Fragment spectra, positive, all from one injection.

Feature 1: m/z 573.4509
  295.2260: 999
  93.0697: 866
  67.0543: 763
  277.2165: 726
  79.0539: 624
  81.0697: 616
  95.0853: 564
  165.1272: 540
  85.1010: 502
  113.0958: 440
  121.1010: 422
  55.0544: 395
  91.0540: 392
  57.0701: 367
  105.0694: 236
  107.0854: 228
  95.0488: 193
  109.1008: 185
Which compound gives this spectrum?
Level 4: C36H61O5+. CE 27.5.
Peak formulas, by exact mass: 55.0544: C4H7+; 57.0701: C4H9+; 67.0543: C5H7+; 79.0539: C6H7+; 81.0697: C6H9+; 85.1010: C6H13+; 91.0540: C7H7+; 93.0697: C7H9+; 95.0488: C6H7O+; 95.0853: C7H11+; 105.0694: C8H9+; 107.0854: C8H11+; 109.1008: C8H13+; 113.0958: C7H13O+; 121.1010: C9H13+; 165.1272: C11H17O+; 277.2165: C18H29O2+; 295.2260: C18H31O3+

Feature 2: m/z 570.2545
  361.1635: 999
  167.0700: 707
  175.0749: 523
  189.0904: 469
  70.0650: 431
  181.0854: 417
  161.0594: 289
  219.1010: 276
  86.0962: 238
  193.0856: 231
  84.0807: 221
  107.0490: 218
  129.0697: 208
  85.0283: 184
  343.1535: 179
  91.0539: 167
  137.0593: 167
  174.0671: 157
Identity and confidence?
The ion is C27H40NO12+. Class: 2-arylbenzofuran flavonoids. CE 27.5.
Peak formulas, by exact mass: 85.0283: C4H5O2+; 91.0539: C7H7+; 107.0490: C7H7O+; 129.0697: C10H9+; 137.0593: C8H9O2+; 161.0594: C10H9O2+; 167.0700: C9H11O3+; 174.0671: C11H10O2+•; 175.0749: C11H11O2+; 181.0854: C10H13O3+; 189.0904: C12H13O2+; 193.0856: C11H13O3+; 219.1010: C13H15O3+; 343.1535: C20H23O5+; 361.1635: C20H25O6+

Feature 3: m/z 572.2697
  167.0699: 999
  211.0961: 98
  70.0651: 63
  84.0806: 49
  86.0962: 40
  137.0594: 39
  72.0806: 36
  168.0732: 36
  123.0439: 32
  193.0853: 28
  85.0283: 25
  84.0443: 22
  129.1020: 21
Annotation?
Likely formula C27H38O12 ([M+NH4]+, ion C27H42NO12+). Class: Lignan glycosides. CE 27.5.
Peak formulas, by exact mass: 167.0699: C9H11O3+; 211.0961: C11H15O4+

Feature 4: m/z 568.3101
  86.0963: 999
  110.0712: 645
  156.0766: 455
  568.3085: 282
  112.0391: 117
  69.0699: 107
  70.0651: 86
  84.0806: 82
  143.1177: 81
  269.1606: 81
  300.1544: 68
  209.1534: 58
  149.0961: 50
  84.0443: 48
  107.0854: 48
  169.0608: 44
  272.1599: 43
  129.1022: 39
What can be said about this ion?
The ion is C25H42N7O8+. Class: Polypeptides. CE 27.5.
Peak formulas, by exact mass: 69.0699: C5H9+; 70.0651: C4H8N+; 84.0443: C4H6NO+; 84.0806: C5H10N+; 86.0963: C5H12N+; 107.0854: C8H11+; 110.0712: C5H8N3+; 112.0391: C5H6NO2+; 143.1177: C7H15N2O+; 149.0961: C10H13O+; 156.0766: C6H10N3O2+; 169.0608: C7H9N2O3+; 209.1534: C13H21O2+; 269.1606: C12H21N4O3+; 272.1599: C12H22N3O4+; 300.1544: C13H22N3O5+; 568.3085: C25H42N7O8+ (precursor)

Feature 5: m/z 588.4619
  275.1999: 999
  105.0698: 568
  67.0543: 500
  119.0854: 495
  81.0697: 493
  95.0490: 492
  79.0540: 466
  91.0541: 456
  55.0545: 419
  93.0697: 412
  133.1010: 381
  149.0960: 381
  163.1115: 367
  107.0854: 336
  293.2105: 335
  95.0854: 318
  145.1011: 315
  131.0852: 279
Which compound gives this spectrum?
Tentative composition C36H62NO5+. CE 27.5.
Peak formulas, by exact mass: 55.0545: C4H7+; 67.0543: C5H7+; 79.0540: C6H7+; 81.0697: C6H9+; 91.0541: C7H7+; 93.0697: C7H9+; 95.0490: C6H7O+; 95.0854: C7H11+; 105.0698: C8H9+; 107.0854: C8H11+; 119.0854: C9H11+; 131.0852: C10H11+; 133.1010: C10H13+; 145.1011: C11H13+; 149.0960: C10H13O+; 163.1115: C11H15O+; 275.1999: C18H27O2+; 293.2105: C18H29O3+

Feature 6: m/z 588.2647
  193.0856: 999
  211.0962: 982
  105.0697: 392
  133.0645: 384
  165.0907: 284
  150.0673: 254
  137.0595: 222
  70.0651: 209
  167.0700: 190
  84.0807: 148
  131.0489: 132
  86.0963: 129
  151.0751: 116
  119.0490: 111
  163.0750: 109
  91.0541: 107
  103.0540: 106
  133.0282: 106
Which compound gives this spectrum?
The ion is C27H42NO13+. Class: Lignan glycosides. CE 27.5.
Peak formulas, by exact mass: 91.0541: C7H7+; 103.0540: C8H7+; 105.0697: C8H9+; 119.0490: C8H7O+; 131.0489: C9H7O+; 133.0282: C8H5O2+; 133.0645: C9H9O+; 137.0595: C8H9O2+; 150.0673: C9H10O2+•; 151.0751: C9H11O2+; 163.0750: C10H11O2+; 165.0907: C10H13O2+; 167.0700: C9H11O3+; 193.0856: C11H13O3+; 211.0962: C11H15O4+

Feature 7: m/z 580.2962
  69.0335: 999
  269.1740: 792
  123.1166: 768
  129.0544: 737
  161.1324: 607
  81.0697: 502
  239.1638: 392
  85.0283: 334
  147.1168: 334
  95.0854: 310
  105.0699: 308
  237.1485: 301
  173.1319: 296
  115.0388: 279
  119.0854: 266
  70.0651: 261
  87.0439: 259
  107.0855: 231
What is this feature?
The ion is C26H46NO13+. CE 27.5.
Peak formulas, by exact mass: 69.0335: C4H5O+; 81.0697: C6H9+; 85.0283: C4H5O2+; 87.0439: C4H7O2+; 95.0854: C7H11+; 105.0699: C8H9+; 107.0855: C8H11+; 115.0388: C5H7O3+; 119.0854: C9H11+; 123.1166: C9H15+; 129.0544: C6H9O3+; 147.1168: C11H15+; 161.1324: C12H17+; 173.1319: C13H17+; 237.1485: C14H21O3+; 239.1638: C14H23O3+; 269.1740: C15H25O4+

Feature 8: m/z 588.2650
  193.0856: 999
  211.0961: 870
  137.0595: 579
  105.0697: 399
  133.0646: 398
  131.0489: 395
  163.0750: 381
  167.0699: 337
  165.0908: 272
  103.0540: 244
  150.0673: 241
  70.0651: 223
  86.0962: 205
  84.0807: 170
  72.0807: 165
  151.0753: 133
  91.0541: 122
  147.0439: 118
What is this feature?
The ion is C27H42NO13+. Class: Lignan glycosides. CE 27.5.
Peak formulas, by exact mass: 91.0541: C7H7+; 103.0540: C8H7+; 105.0697: C8H9+; 131.0489: C9H7O+; 133.0646: C9H9O+; 137.0595: C8H9O2+; 147.0439: C9H7O2+; 150.0673: C9H10O2+•; 151.0753: C9H11O2+; 163.0750: C10H11O2+; 165.0908: C10H13O2+; 167.0699: C9H11O3+; 193.0856: C11H13O3+; 211.0961: C11H15O4+

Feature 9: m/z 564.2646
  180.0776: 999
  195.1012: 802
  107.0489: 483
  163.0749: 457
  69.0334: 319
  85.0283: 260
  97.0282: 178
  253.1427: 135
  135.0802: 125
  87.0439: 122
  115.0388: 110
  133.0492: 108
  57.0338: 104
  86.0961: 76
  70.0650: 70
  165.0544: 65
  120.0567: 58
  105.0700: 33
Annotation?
Tentative composition C25H42NO13+. CE 27.5.
Peak formulas, by exact mass: 57.0338: C3H5O+; 69.0334: C4H5O+; 70.0650: C4H8N+; 85.0283: C4H5O2+; 86.0961: C5H12N+; 87.0439: C4H7O2+; 97.0282: C5H5O2+; 107.0489: C7H7O+; 115.0388: C5H7O3+; 133.0492: C5H9O4+; 135.0802: C9H11O+; 163.0749: C10H11O2+; 165.0544: C9H9O3+; 180.0776: C10H12O3+•; 195.1012: C11H15O3+; 253.1427: C14H21O4+

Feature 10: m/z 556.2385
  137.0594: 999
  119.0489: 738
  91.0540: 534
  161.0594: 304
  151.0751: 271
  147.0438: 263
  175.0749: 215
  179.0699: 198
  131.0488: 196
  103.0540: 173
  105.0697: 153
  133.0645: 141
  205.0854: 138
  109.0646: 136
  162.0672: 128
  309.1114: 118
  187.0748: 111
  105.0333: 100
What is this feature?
The ion is C26H38NO12+. CE 27.5.
Peak formulas, by exact mass: 91.0540: C7H7+; 103.0540: C8H7+; 105.0333: C7H5O+; 105.0697: C8H9+; 109.0646: C7H9O+; 119.0489: C8H7O+; 131.0488: C9H7O+; 133.0645: C9H9O+; 137.0594: C8H9O2+; 147.0438: C9H7O2+; 151.0751: C9H11O2+; 161.0594: C10H9O2+; 162.0672: C10H10O2+•; 175.0749: C11H11O2+; 179.0699: C10H11O3+; 187.0748: C12H11O2+; 205.0854: C12H13O3+

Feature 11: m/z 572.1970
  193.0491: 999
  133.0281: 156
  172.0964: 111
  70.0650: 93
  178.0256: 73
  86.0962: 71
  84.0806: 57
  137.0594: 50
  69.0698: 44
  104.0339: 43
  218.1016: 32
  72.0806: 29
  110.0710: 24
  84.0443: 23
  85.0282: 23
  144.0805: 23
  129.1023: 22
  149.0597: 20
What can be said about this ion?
The ion is C25H34NO14+. CE 27.5.
Peak formulas, by exact mass: 69.0698: C5H9+; 70.0650: C4H8N+; 84.0806: C5H10N+; 86.0962: C5H12N+; 104.0339: C3H6NO3+; 133.0281: C8H5O2+; 137.0594: C8H9O2+; 172.0964: C8H14NO3+; 193.0491: C10H9O4+

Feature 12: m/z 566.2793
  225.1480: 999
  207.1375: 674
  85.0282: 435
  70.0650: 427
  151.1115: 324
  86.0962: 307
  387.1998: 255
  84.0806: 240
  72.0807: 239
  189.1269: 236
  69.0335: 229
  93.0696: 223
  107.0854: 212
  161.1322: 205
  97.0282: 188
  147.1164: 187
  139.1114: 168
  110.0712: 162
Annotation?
The ion is C25H44NO13+. CE 27.5.
Peak formulas, by exact mass: 69.0335: C4H5O+; 85.0282: C4H5O2+; 93.0696: C7H9+; 97.0282: C5H5O2+; 107.0854: C8H11+; 139.1114: C9H15O+; 147.1164: C11H15+; 151.1115: C10H15O+; 161.1322: C12H17+; 189.1269: C13H17O+; 207.1375: C13H19O2+; 225.1480: C13H21O3+; 387.1998: C19H31O8+

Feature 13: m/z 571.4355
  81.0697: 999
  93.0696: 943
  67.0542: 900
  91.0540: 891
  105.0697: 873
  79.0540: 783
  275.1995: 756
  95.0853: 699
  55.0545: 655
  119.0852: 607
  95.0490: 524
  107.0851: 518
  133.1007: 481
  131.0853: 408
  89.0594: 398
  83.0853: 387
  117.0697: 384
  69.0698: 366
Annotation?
The ion is C36H59O5+. CE 27.5.
Peak formulas, by exact mass: 55.0545: C4H7+; 67.0542: C5H7+; 69.0698: C5H9+; 79.0540: C6H7+; 81.0697: C6H9+; 83.0853: C6H11+; 91.0540: C7H7+; 93.0696: C7H9+; 95.0490: C6H7O+; 95.0853: C7H11+; 105.0697: C8H9+; 107.0851: C8H11+; 117.0697: C9H9+; 119.0852: C9H11+; 131.0853: C10H11+; 133.1007: C10H13+; 275.1995: C18H27O2+

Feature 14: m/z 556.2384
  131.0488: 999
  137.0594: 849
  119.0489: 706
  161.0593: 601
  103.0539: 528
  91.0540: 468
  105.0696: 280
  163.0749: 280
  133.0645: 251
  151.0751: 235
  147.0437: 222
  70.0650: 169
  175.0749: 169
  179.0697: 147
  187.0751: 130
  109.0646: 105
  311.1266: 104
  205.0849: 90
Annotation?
The ion is C26H38NO12+. CE 27.5.
Peak formulas, by exact mass: 91.0540: C7H7+; 103.0539: C8H7+; 105.0696: C8H9+; 109.0646: C7H9O+; 119.0489: C8H7O+; 131.0488: C9H7O+; 133.0645: C9H9O+; 137.0594: C8H9O2+; 147.0437: C9H7O2+; 151.0751: C9H11O2+; 161.0593: C10H9O2+; 163.0749: C10H11O2+; 175.0749: C11H11O2+; 179.0697: C10H11O3+; 187.0751: C12H11O2+; 205.0849: C12H13O3+

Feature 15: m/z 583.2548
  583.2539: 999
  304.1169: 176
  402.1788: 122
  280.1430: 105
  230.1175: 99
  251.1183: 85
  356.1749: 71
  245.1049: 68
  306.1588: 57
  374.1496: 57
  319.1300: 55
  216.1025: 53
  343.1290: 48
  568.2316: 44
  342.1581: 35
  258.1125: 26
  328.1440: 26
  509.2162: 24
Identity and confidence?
Likely formula C33H34N4O6 ([M+H]+, ion C33H35N4O6+). Class: Tetrapyrroles and derivatives. CE 27.5.
Structure candidates for C33H34N4O6 [M+H]+, most likely first: C=CC1=C(C)C(=O)NC1=CC1=NC2=Cc3c(C)c(CCC(=O)O)c(C=C4NC(=O)C(C)=C4CCC(=O)O)n3CCC2=C1C, p=12%; C=CC1=C(C)C(C=c2[nH]c(=Cc3[nH]c(C=C4NC(=O)C(C)=C4CCC(=O)O)c(CCC(=O)O)c3C)c(C)c2C=C)=NC1=O, p=5%; something else, p=83%
Peak formulas, by exact mass: 230.1175: C14H16NO2+; 245.1049: C14H15NO3+•; 251.1183: C16H15N2O+; 258.1125: C15H16NO3+; 280.1430: C17H18N3O+; 304.1169: C16H18NO5+; 306.1588: C19H20N3O+; 319.1300: C19H17N3O2+•; 328.1440: C21H18N3O+; 342.1581: C19H22N2O4+•; 343.1290: C18H19N2O5+; 356.1749: C23H22N3O+; 374.1496: C22H20N3O3+; 402.1788: C21H26N2O6+•; 509.2162: C30H29N4O4+ (C3H6O2 lost); 568.2316: C32H32N4O6+•; 583.2539: C33H35N4O6+ (precursor)

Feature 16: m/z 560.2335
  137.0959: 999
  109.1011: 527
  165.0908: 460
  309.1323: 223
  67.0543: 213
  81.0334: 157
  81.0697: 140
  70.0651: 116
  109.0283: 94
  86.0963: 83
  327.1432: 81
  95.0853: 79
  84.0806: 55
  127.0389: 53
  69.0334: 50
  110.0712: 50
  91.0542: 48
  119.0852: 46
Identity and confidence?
Tentative composition C25H38NO13+. CE 27.5.
Peak formulas, by exact mass: 67.0543: C5H7+; 69.0334: C4H5O+; 81.0334: C5H5O+; 81.0697: C6H9+; 91.0542: C7H7+; 95.0853: C7H11+; 109.0283: C6H5O2+; 109.1011: C8H13+; 119.0852: C9H11+; 127.0389: C6H7O3+; 137.0959: C9H13O+; 165.0908: C10H13O2+; 309.1323: C16H21O6+; 327.1432: C16H23O7+

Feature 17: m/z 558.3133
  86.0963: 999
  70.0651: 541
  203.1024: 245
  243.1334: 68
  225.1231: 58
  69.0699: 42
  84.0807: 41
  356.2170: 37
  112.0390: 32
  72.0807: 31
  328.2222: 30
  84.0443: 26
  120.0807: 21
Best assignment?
Likely formula C25H43N5O9 ([M+H]+, ion C25H44N5O9+). Class: Polypeptides. CE 27.5.
Peak formulas, by exact mass: 69.0699: C5H9+; 70.0651: C4H8N+; 84.0807: C5H10N+; 86.0963: C5H12N+; 203.1024: C8H15N2O4+; 225.1231: C11H17N2O3+; 243.1334: C11H19N2O4+

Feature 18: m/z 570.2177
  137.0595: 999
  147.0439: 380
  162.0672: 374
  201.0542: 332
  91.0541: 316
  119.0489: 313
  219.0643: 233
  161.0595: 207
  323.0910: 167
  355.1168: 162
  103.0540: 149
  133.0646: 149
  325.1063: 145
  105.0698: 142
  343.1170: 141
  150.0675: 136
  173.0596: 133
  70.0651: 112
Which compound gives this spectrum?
Likely formula C26H32O13 ([M+NH4]+, ion C26H36NO13+). CE 27.5.
Structure candidates for C26H32O13 [M+NH4]+, most likely first: COc1cc(C=CC(=O)O)ccc1OC(CO)C(O)c1ccc(OC2OC(CO)C(O)C(O)C2O)c(OC)c1, p=8%; COc1cc(C(OC2OC(CO)C(O)C(O)C2O)C(CO)Oc2ccc(C=CC(=O)O)cc2OC)ccc1O (in silico), p=5%; something else, p=87%
Peak formulas, by exact mass: 91.0541: C7H7+; 103.0540: C8H7+; 105.0698: C8H9+; 119.0489: C8H7O+; 133.0646: C9H9O+; 137.0595: C8H9O2+; 147.0439: C9H7O2+; 150.0675: C9H10O2+•; 161.0595: C10H9O2+; 162.0672: C10H10O2+•; 173.0596: C11H9O2+; 201.0542: C12H9O3+; 219.0643: C12H11O4+; 343.1170: C19H19O6+

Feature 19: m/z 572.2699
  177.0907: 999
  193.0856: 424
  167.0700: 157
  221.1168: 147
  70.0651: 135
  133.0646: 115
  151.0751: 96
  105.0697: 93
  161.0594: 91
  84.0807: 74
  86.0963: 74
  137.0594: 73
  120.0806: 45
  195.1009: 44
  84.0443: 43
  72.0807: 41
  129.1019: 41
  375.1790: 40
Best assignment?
Likely formula C27H38O12 ([M+NH4]+, ion C27H42NO12+). CE 27.5.
Peak formulas, by exact mass: 105.0697: C8H9+; 133.0646: C9H9O+; 137.0594: C8H9O2+; 151.0751: C9H11O2+; 161.0594: C10H9O2+; 167.0700: C9H11O3+; 177.0907: C11H13O2+; 193.0856: C11H13O3+; 195.1009: C11H15O3+; 221.1168: C13H17O3+; 375.1790: C21H27O6+

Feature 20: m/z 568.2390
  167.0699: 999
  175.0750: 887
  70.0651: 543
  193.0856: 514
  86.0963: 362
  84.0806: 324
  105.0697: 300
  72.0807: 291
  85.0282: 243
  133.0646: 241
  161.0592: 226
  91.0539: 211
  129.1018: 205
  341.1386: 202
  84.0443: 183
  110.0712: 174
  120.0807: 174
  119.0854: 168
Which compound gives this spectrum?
The ion is C27H38NO12+. CE 27.5.
Peak formulas, by exact mass: 85.0282: C4H5O2+; 91.0539: C7H7+; 105.0697: C8H9+; 119.0854: C9H11+; 133.0646: C9H9O+; 161.0592: C10H9O2+; 167.0699: C9H11O3+; 175.0750: C11H11O2+; 193.0856: C11H13O3+; 341.1386: C20H21O5+

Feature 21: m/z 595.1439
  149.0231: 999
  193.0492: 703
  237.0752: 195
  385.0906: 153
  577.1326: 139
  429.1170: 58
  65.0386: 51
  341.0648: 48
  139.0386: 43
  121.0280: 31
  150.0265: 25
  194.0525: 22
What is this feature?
The ion is C30H27O13+. CE 27.5.
Peak formulas, by exact mass: 65.0386: C5H5+; 139.0386: C7H7O3+; 149.0231: C8H5O3+; 193.0492: C10H9O4+; 237.0752: C12H13O5+; 341.0648: C18H13O7+; 385.0906: C20H17O8+; 429.1170: C22H21O9+; 577.1326: C30H25O12+ (H2O lost)

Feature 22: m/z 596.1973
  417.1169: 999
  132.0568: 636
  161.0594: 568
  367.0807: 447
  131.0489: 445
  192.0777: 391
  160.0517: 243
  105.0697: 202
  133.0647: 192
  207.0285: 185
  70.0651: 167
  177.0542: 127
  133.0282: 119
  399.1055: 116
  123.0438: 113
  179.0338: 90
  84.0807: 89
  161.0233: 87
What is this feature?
Likely formula C27H30O14 ([M+NH4]+, ion C27H34NO14+). CE 27.5.
Peak formulas, by exact mass: 105.0697: C8H9+; 123.0438: C7H7O2+; 131.0489: C9H7O+; 132.0568: C9H8O+•; 133.0282: C8H5O2+; 133.0647: C9H9O+; 160.0517: C10H8O2+•; 161.0233: C9H5O3+; 161.0594: C10H9O2+; 177.0542: C10H9O3+; 179.0338: C9H7O4+; 192.0777: C11H12O3+•; 207.0285: C10H7O5+; 399.1055: C21H19O8+; 417.1169: C21H21O9+

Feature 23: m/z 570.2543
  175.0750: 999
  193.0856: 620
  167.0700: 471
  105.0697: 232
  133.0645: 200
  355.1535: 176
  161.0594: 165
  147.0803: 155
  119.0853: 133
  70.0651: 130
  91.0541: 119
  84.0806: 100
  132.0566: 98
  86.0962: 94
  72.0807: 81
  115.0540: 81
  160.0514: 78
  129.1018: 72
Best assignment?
Likely formula C27H36O12 ([M+NH4]+, ion C27H40NO12+). CE 27.5.
Peak formulas, by exact mass: 91.0541: C7H7+; 105.0697: C8H9+; 115.0540: C9H7+; 119.0853: C9H11+; 133.0645: C9H9O+; 147.0803: C10H11O+; 161.0594: C10H9O2+; 167.0700: C9H11O3+; 175.0750: C11H11O2+; 193.0856: C11H13O3+

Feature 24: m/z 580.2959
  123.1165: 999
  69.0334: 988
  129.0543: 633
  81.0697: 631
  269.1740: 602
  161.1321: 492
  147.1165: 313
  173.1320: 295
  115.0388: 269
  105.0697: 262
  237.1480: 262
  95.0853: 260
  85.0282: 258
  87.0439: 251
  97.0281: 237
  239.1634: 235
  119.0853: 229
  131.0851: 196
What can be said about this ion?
Likely formula C26H42O13 ([M+NH4]+, ion C26H46NO13+). CE 27.5.
Peak formulas, by exact mass: 69.0334: C4H5O+; 81.0697: C6H9+; 85.0282: C4H5O2+; 87.0439: C4H7O2+; 95.0853: C7H11+; 97.0281: C5H5O2+; 105.0697: C8H9+; 115.0388: C5H7O3+; 119.0853: C9H11+; 123.1165: C9H15+; 129.0543: C6H9O3+; 131.0851: C10H11+; 147.1165: C11H15+; 161.1321: C12H17+; 173.1320: C13H17+; 237.1480: C14H21O3+; 239.1634: C14H23O3+; 269.1740: C15H25O4+

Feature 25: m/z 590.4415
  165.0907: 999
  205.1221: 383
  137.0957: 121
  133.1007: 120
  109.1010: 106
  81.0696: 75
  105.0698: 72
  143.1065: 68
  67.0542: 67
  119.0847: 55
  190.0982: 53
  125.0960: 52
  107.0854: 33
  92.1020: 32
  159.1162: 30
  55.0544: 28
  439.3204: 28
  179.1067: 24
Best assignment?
Tentative composition C35H60NO6+. CE 27.5.
Peak formulas, by exact mass: 67.0542: C5H7+; 81.0696: C6H9+; 105.0698: C8H9+; 109.1010: C8H13+; 119.0847: C9H11+; 125.0960: C8H13O+; 133.1007: C10H13+; 137.0957: C9H13O+; 143.1065: C8H15O2+; 165.0907: C10H13O2+; 205.1221: C13H17O2+

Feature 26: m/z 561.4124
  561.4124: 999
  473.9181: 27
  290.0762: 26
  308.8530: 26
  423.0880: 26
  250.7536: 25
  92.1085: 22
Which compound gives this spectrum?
Unassigned. CE 27.5.

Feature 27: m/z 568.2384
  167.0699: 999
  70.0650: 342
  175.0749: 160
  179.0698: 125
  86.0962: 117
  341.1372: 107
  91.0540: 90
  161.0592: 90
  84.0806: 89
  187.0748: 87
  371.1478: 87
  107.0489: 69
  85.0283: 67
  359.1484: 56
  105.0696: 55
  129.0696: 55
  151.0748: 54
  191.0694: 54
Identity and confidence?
The ion is C27H38NO12+. Class: 2-arylbenzofuran flavonoids. CE 27.5.
Peak formulas, by exact mass: 85.0283: C4H5O2+; 91.0540: C7H7+; 105.0696: C8H9+; 107.0489: C7H7O+; 129.0696: C10H9+; 151.0748: C9H11O2+; 161.0592: C10H9O2+; 167.0699: C9H11O3+; 175.0749: C11H11O2+; 179.0698: C10H11O3+; 187.0748: C12H11O2+; 191.0694: C11H11O3+; 341.1372: C20H21O5+; 359.1484: C20H23O6+; 371.1478: C21H23O6+

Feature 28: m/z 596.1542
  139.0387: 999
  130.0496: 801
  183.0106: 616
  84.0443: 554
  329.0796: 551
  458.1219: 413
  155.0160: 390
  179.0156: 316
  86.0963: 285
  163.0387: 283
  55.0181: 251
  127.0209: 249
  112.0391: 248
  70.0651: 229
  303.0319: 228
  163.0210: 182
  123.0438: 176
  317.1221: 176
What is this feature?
Likely formula C25H29N3O12S ([M+H]+, ion C25H30N3O12S+). Class: Carboxylic acids and derivatives. CE 27.5.
Structure candidates for C25H29N3O12S [M+H]+, most likely first: NC(CCC(=O)NC(CSc1cc(C2Oc3cc(O)cc(O)c3CC2O)cc(O)c1O)C(=O)NCC(=O)O)C(=O)O (in silico), p=6%; NC(CCC(=O)NC(CSc1c(C2Oc3cc(O)cc(O)c3CC2O)ccc(O)c1O)C(=O)NCC(=O)O)C(=O)O (in silico), p=5%; something else, p=89%
Peak formulas, by exact mass: 55.0181: C3H3O+; 70.0651: C4H8N+; 84.0443: C4H6NO+; 86.0963: C5H12N+; 112.0391: C5H6NO2+; 123.0438: C7H7O2+; 127.0209: C6H7OS+; 130.0496: C5H8NO3+; 139.0387: C7H7O3+; 155.0160: C7H7O2S+; 163.0210: C9H7OS+; 163.0387: C9H7O3+; 179.0156: C9H7O2S+; 183.0106: C8H7O3S+; 303.0319: C15H11O5S+; 317.1221: C14H21O8+; 329.0796: C13H17N2O6S+; 458.1219: C18H24N3O9S+

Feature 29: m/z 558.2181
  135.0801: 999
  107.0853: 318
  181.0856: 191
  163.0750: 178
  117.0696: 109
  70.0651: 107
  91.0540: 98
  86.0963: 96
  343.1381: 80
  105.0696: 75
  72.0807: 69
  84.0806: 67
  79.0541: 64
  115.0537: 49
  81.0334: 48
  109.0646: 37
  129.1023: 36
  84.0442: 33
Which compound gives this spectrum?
Tentative composition C25H36NO13+. CE 27.5.
Peak formulas, by exact mass: 79.0541: C6H7+; 81.0334: C5H5O+; 91.0540: C7H7+; 105.0696: C8H9+; 107.0853: C8H11+; 115.0537: C9H7+; 117.0696: C9H9+; 135.0801: C9H11O+; 163.0750: C10H11O2+; 181.0856: C10H13O3+; 343.1381: C16H23O8+

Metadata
Source given for the study: Manihot esculenta
Acquired on: Q Exactive
Data set: Reference metabolome of Manihot esculenta, several tissues, redundant spectra removed
